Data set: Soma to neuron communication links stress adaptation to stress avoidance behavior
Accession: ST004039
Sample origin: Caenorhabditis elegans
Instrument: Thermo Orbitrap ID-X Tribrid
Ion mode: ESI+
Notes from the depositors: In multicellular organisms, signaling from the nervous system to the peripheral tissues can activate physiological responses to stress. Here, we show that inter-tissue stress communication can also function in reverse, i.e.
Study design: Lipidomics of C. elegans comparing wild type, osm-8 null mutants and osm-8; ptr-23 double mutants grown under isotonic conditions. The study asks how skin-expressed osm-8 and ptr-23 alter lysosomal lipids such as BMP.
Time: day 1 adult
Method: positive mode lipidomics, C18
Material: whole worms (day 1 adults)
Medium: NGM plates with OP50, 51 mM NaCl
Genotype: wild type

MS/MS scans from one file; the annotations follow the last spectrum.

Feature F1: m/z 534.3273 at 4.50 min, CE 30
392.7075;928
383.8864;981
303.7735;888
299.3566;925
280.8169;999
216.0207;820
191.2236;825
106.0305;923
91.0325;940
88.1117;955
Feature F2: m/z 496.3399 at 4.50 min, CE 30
472.4054;209
355.3203;999 C22H43O3+
283.1747;263
253.0706;188
237.1145;205
136.0159;186 C3H7NO3P+
133.0859;579
108.0462;186
89.0596;835
88.1123;274 C5H14N+
Feature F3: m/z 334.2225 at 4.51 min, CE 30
137.0602;289 C8H9O2+
131.0699;487 C6H11O3+
115.0756;380 C6H11O2+
113.0599;702 C6H9O2+
101.0596;594 C5H9O2+
99.0436;510 C5H7O2+
97.0646;999 C6H9O+
95.0856;358 C7H11+
59.0490;282 C3H7O+
Feature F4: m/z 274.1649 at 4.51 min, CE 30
239.1274;701 C13H19O4+ loss of H2O + NH3
211.1332;592 C12H19O3+ loss of CH5NO2
193.1215;999 C12H17O2+ loss of CH7NO3
Feature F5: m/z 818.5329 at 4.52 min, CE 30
818.5330;24 C46H77NO9P+ (precursor)
185.0768;22
184.0732;999 C5H15NO4P+
86.0966;44 C5H12N+
Feature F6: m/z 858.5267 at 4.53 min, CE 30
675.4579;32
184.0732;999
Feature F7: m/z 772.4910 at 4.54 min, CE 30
643.4729;130 C43H63O4+
442.2690;75
359.2613;112
186.0130;88
184.0729;999 C5H15NO4P+
133.1006;109 C10H13+
131.0857;78 C10H11+
115.8508;80
107.0854;100 C8H11+
105.0699;111 C8H9+
81.0706;71 C6H9+
Feature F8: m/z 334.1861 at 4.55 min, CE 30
169.0859;261 C9H13O3+
149.0596;187 C9H9O2+
137.0959;126 C9H13O+
131.0701;385 C6H11O3+
125.0596;115 C7H9O2+
123.0801;200 C8H11O+
115.0752;389 C6H11O2+
113.0595;695 C6H9O2+
111.0804;308 C7H11O+
111.0441;138 C6H7O2+
109.1010;130 C8H13+
109.0647;245 C7H9O+
101.0595;559 C5H9O2+
99.0803;118 C6H11O+
99.0439;318 C5H7O2+
97.0646;999 C6H9O+
95.0854;299 C7H11+
93.0698;103 C7H9+
69.0698;201 C5H9+
59.0491;174 C3H7O+
57.0334;125 C3H5O+
55.0542;143 C4H7+

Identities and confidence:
F1 (534.3273): Unknown.
F2 (496.3399): The ion is C24H51NO7P+. Class: Glycerophospholipids.
F3 (334.2225): The ion is C16H32NO6+.
F4 (274.1649): The ion is C13H24NO5+.
Ranked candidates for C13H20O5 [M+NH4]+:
- Hexylaconitic acid A, CCCCCCC(C(=O)O)=C(CC(=O)O)C(C)=O 0.08
- none of these 0.92
F5 (818.5329): [M+H]+ of PC 38:8;O, C46H76NO9P.
F6 (858.5267): The ion is C46H78NNaO10P+. Class: Glycerophospholipids. Another ion of the same compound would help confirm this.
F7 (772.4910): Lipid: PC 36:9 (C44H70NO8P, [M+H]+).
F8 (334.1861): The ion is C15H28NO7+.
